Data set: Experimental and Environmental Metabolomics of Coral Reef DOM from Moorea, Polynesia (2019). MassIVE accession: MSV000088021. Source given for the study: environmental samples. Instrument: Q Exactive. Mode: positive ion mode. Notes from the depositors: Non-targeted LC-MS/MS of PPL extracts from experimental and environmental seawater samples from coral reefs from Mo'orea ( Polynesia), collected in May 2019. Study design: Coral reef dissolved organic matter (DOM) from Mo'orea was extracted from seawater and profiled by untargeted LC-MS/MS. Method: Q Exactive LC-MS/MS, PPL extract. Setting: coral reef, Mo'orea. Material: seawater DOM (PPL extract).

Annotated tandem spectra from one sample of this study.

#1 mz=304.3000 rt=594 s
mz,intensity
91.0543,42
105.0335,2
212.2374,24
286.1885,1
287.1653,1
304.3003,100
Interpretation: [M]+ of C21H38N: Benzododecinium, CCCCCCCCCCCC[N+](C)(C)Cc1ccccc1, or an isomer much like it. Likely class: Benzene and substituted derivatives.
Structure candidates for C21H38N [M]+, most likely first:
0.97 Benzododecinium, CCCCCCCCCCCC[N+](C)(C)Cc1ccccc1
0.03 other
Peak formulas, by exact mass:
91.0543: C7H7+
212.2374: C14H30N+ (loss of C7H8)
304.3003: C21H38N+ (precursor)

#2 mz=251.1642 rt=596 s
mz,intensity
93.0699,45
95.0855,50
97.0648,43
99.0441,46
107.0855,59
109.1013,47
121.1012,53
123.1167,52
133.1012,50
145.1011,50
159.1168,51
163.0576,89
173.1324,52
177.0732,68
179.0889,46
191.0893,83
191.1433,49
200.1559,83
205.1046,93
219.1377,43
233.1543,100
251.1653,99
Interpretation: C15H23O3+; most likely C15H22O3 as [M+H]+. No structure assigned.
Peak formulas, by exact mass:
93.0699: C7H9+ (loss of C8H14O3)
95.0855: C7H11+ (loss of C8H12O3)
97.0648: C6H9O+ (loss of C9H14O2)
99.0441: C5H7O2+ (loss of C10H16O)
107.0855: C8H11+ (loss of C7H12O3)
109.1013: C8H13+ (loss of C7H10O3)
123.1167: C9H15+ (loss of C6H8O3)
133.1012: C10H13+ (loss of C5H10O3)
145.1011: C11H13+ (loss of C4H10O3)
159.1168: C12H15+ (loss of C3H8O3)
173.1324: C13H17+ (loss of C2H6O3)
191.1433: C13H19O+ (loss of C2H4O2)
219.1377: C14H19O2+ (loss of CH4O)
233.1543: C15H21O2+ (loss of H2O)
251.1653: C15H23O3+ (precursor)

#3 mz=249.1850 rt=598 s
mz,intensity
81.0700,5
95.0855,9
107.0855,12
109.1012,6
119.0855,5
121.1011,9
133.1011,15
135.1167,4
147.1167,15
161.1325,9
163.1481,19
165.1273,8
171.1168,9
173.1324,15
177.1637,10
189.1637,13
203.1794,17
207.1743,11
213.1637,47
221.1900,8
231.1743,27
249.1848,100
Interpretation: The ion is C16H25O2+.
Peak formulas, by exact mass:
81.0700: C6H9+ (loss of C10H16O2)
95.0855: C7H11+ (loss of C9H14O2)
107.0855: C8H11+ (loss of C8H14O2)
109.1012: C8H13+ (loss of C8H12O2)
119.0855: C9H11+ (loss of C7H14O2)
133.1011: C10H13+ (loss of C6H12O2)
135.1167: C10H15+ (loss of C6H10O2)
147.1167: C11H15+ (loss of C5H10O2)
161.1325: C12H17+ (loss of C4H8O2)
163.1481: C12H19+ (loss of C4H6O2)
165.1273: C11H17O+ (loss of C5H8O)
171.1168: C13H15+ (loss of C3H10O2)
173.1324: C13H17+ (loss of C3H8O2)
177.1637: C13H21+ (loss of C3H4O2)
189.1637: C14H21+ (loss of C2H4O2)
203.1794: C15H23+ (loss of CH2O2)
207.1743: C14H23O+ (loss of C2H2O)
213.1637: C16H21+ (loss of 2 H2O)
221.1900: C15H25O+ (loss of CO)
231.1743: C16H23O+ (loss of H2O)
249.1848: C16H25O2+ (precursor)

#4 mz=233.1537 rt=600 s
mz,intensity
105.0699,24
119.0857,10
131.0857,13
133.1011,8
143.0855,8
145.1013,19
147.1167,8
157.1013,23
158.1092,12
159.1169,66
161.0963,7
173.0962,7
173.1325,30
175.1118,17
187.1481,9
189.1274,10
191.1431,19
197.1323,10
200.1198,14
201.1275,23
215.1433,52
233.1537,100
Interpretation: The ion is C15H21O2+.
Peak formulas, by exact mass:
105.0699: C8H9+ (loss of C7H12O2)
119.0857: C9H11+ (loss of C6H10O2)
131.0857: C10H11+ (loss of C5H10O2)
133.1011: C10H13+ (loss of C5H8O2)
143.0855: C11H11+ (loss of C4H10O2)
145.1013: C11H13+ (loss of C4H8O2)
147.1167: C11H15+ (loss of C4H6O2)
157.1013: C12H13+ (loss of C3H8O2)
158.1092: C12H14+•
159.1169: C12H15+ (loss of C3H6O2)
161.0963: C11H13O+ (loss of C4H8O)
173.0962: C12H13O+ (loss of C3H8O)
173.1325: C13H17+ (loss of C2H4O2)
175.1118: C12H15O+ (loss of C3H6O)
187.1481: C14H19+ (loss of CH2O2)
189.1274: C13H17O+ (loss of C2H4O)
191.1431: C13H19O+ (loss of C2H2O)
197.1323: C15H17+ (loss of 2 H2O)
200.1198: C14H16O+•
201.1275: C14H17O+ (loss of CH4O)
215.1433: C15H19O+ (loss of H2O)
233.1537: C15H21O2+ (precursor)

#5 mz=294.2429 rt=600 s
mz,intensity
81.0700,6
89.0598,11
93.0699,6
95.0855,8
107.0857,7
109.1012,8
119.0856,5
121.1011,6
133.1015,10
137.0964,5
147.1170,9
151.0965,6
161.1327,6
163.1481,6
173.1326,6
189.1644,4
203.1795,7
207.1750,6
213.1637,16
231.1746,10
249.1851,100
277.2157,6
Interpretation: The ion is C18H32NO2+.
Peak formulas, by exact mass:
81.0700: C6H9+
93.0699: C7H9+
95.0855: C7H11+ (loss of C11H21NO2)
107.0857: C8H11+ (loss of C10H21NO2)
109.1012: C8H13+ (loss of C10H19NO2)
119.0856: C9H11+ (loss of C9H21NO2)
133.1015: C10H13+ (loss of C8H19NO2)
137.0964: C9H13O+ (loss of C9H19NO)
147.1170: C11H15+ (loss of C7H17NO2)
161.1327: C12H17+ (loss of C6H15NO2)
163.1481: C12H19+ (loss of C6H13NO2)
189.1644: C14H21+ (loss of C4H11NO2)
203.1795: C15H23+ (loss of C3H9NO2)
207.1750: C14H23O+ (loss of C4H9NO)
213.1637: C16H21+ (loss of C2H11NO2)
231.1746: C16H23O+ (loss of C2H9NO)
249.1851: C16H25O2+ (loss of C2H7N)
277.2157: C18H29O2+ (loss of NH3)
